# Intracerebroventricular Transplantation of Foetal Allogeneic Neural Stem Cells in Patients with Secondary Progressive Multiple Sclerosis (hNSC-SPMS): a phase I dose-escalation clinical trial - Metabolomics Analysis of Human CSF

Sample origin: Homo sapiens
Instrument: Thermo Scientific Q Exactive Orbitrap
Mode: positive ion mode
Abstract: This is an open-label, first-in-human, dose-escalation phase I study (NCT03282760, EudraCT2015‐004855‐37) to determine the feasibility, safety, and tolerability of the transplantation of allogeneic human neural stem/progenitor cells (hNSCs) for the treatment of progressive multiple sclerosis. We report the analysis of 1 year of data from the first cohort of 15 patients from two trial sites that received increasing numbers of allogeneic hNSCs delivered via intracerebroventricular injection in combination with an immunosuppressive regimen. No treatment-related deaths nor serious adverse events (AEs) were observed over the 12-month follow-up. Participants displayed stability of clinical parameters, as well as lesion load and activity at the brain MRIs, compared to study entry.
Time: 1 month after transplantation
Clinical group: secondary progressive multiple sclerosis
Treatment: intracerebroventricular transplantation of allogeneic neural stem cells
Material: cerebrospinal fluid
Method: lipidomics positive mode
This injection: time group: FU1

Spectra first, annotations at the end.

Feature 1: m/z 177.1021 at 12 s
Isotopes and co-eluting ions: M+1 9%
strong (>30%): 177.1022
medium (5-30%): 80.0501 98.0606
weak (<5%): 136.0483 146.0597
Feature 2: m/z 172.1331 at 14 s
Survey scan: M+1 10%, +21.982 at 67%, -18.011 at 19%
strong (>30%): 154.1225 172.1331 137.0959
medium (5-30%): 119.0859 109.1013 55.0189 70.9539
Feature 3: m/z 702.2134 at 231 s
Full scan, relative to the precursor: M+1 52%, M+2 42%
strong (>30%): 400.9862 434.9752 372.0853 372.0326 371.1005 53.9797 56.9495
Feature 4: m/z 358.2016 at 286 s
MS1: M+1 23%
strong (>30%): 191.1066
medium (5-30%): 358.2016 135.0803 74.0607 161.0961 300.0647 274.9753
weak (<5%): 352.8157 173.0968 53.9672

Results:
1 (177.1021): Best structure, with high confidence: cotinine, CN1C(=O)CCC1c1cccnc1 (C10H12N2O, [M+H]+). Class: Pyridines and derivatives.
Fragment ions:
- 177.1022 = precursor
- 146.0597 = C9H8NO+
- 98.0606 = C5H8NO+ (*C1CCC(=O)N1C)
- 80.0501 = C5H6N+ (*c1cccnc1)
Chance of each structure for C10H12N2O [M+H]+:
- cotinine, CN1C(=O)CCC1c1cccnc1, p=94%
- something else, p=6%
2 (172.1331): gabapentin, C9H17NO2, [M+H]+, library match (level 2). SMILES NCC1(CC(=O)O)CCCCC1. Compound class: Organic acids and derivatives > Carboxylic acids and derivatives.
Fragment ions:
- 172.1331 = precursor
- 154.1225 = C9H16NO+
- 137.0959 = C9H13O+
- 119.0859 = C9H11+
- 109.1013 = C8H13+
- 55.0189 = C3H3O+
3 (702.2134): Formula only (level 4): C30H34F3N3O13, [M+H]+.
Fragment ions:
- 434.9752 = C13H5F2N2O13+
4 (358.2016): The ion is C21H28NO4+. Class: Benzene and substituted derivatives.
Fragment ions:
- 358.2016 = precursor
- 191.1066 = C12H15O2+
- 173.0968 = C12H13O+
- 161.0961 = C11H13O+
- 135.0803 = C9H11O+
